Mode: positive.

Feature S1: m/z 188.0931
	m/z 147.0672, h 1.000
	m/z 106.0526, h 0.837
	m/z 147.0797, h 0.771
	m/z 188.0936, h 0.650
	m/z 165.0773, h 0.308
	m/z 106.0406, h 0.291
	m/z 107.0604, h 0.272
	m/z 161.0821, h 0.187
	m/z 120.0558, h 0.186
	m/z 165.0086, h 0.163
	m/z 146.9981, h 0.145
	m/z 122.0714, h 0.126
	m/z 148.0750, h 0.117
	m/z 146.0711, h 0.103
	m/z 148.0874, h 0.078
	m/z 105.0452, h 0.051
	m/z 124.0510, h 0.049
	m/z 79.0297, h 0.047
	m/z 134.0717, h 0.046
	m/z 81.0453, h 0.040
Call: The ion is C9H10N5+. (p = 0.98). Eluted at 13.0 min.
Peak assignments: 79.0297: C4H3N2+; 81.0453: C4H5N2+; 105.0452: C6H5N2+ loss of C3H5N3; 106.0406: C5H4N3+ loss of C4H6N2; 107.0604: C6H7N2+ loss of C3H3N3; 120.0558: C6H6N3+ loss of C3H4N2; 122.0714: C6H8N3+ loss of C3H2N2; 134.0717: C7H8N3+ loss of C2H2N2; 146.0711: C8H8N3+ loss of CH2N2; 147.0672: C7H7N4+ loss of C2H3N; 148.0874: C8H10N3+ loss of CN2; 161.0821: C8H9N4+ loss of HCN; 188.0936: C9H10N5+ precursor

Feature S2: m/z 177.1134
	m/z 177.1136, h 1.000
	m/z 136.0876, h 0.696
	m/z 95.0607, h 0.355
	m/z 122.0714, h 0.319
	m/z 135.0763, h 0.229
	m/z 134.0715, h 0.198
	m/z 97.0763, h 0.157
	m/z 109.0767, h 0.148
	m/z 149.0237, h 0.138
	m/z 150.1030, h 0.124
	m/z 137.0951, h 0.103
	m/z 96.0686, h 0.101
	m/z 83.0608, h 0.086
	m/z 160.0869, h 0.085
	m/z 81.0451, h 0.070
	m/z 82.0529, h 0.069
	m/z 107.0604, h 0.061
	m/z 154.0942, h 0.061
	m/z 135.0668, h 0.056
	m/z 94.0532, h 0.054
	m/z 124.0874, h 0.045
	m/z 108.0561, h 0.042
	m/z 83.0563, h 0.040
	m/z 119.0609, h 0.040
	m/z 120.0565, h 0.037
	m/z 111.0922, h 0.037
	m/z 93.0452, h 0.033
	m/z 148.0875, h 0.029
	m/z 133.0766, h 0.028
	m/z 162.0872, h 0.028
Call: The ion is C9H13N4+. (p = 1.00). Eluted at 13.0 min.
Peak assignments: 81.0451: C4H5N2+ loss of C5H8N2; 83.0608: C4H7N2+ loss of C5H6N2; 93.0452: C5H5N2+ loss of C4H8N2; 95.0607: C5H7N2+ loss of C4H6N2; 97.0763: C5H9N2+ loss of C4H4N2; 107.0604: C6H7N2+ loss of C3H6N2; 108.0561: C5H6N3+ loss of C4H7N; 109.0767: C6H9N2+ loss of C3H4N2; 111.0922: C6H11N2+ loss of C3H2N2; 119.0609: C7H7N2+ loss of C2H6N2; 120.0565: C6H6N3+ loss of C3H7N; 122.0714: C6H8N3+ loss of C3H5N; 124.0874: C6H10N3+ loss of C3H3N; 133.0766: C8H9N2+ loss of CH4N2; 134.0715: C7H8N3+ loss of C2H5N; 135.0668: C6H7N4+ loss of C3H6; 136.0876: C7H10N3+ loss of C2H3N; 148.0875: C8H10N3+ loss of CH3N; 150.1030: C8H12N3+ loss of HCN; 160.0869: C9H10N3+ loss of NH3; 177.1136: C9H13N4+ precursor

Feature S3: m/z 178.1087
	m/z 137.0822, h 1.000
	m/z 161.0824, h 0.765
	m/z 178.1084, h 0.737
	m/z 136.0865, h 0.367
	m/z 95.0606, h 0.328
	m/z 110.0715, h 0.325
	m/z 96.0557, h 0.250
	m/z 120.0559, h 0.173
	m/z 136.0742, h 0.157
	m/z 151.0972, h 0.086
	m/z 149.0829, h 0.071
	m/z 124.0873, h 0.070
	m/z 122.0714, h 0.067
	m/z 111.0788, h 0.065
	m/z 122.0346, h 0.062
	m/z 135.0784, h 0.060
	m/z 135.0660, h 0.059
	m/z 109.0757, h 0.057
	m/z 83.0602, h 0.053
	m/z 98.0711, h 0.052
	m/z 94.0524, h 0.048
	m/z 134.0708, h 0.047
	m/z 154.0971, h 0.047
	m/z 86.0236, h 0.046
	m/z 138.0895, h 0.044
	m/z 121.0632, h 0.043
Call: The ion is C8H12N5+. (p = 1.00). Eluted at 13.0 min.
Peak assignments: 83.0602: C4H7N2+ loss of C4H5N3; 95.0606: C5H7N2+ loss of C3H5N3; 96.0557: C4H6N3+ loss of C4H6N2; 98.0711: C4H8N3+ loss of C4H4N2; 109.0757: C6H9N2+ loss of C2H3N3; 110.0715: C5H8N3+ loss of C3H4N2; 120.0559: C6H6N3+ loss of C2H6N2; 122.0714: C6H8N3+ loss of C2H4N2; 124.0873: C6H10N3+ loss of C2H2N2; 134.0708: C7H8N3+ loss of CH4N2; 135.0660: C6H7N4+ loss of C2H5N; 136.0865: C7H10N3+ loss of CH2N2; 137.0822: C6H9N4+ loss of C2H3N; 149.0829: C7H9N4+ loss of CH3N; 151.0972: C7H11N4+ loss of HCN; 161.0824: C8H9N4+ loss of NH3; 178.1084: C8H12N5+ precursor

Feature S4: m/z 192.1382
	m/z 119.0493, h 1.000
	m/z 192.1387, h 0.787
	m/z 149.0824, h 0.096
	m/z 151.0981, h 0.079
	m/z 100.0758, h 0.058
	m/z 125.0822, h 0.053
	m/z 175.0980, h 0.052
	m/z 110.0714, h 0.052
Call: The ion is C12H18NO+. (p = 1.00). Eluted at 13.0 min.
Peak assignments: 100.0758: C5H10NO+ loss of C7H8; 119.0493: C8H7O+ loss of C4H11N; 192.1387: C12H18NO+ precursor

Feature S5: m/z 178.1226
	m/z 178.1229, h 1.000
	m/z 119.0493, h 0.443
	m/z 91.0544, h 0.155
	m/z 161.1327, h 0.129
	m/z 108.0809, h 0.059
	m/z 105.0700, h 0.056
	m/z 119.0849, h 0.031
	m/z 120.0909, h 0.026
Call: The ion is C11H16NO+. (p = 1.00). Eluted at 13.1 min.
Ranked candidates for C11H16NO [M]+: trimethyl(phenacyl)azanium, C[N+](C)(C)CC(=O)c1ccccc1: 0.15; (2-formylphenyl)methyl-trimethylazanium, C[N+](C)(C)Cc1ccccc1C=O: 0.05; none of these: 0.80
Peak assignments: 91.0544: C7H7+ loss of C4H9NO; 105.0700: C8H9+ loss of C3H7NO; 108.0809: C7H10N+ loss of C4H6O; 119.0493: C8H7O+ loss of C3H9N; 119.0849: C9H11+ loss of C2H5NO; 178.1229: C11H16NO+ precursor

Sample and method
Source given for the study: environmental samples
Instrument: Q Exactive
Study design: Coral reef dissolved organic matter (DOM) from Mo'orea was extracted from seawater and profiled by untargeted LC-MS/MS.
Method: Q Exactive LC-MS/MS, PPL extract
Setting: coral reef, Mo'orea
Material: seawater DOM (PPL extract)
Data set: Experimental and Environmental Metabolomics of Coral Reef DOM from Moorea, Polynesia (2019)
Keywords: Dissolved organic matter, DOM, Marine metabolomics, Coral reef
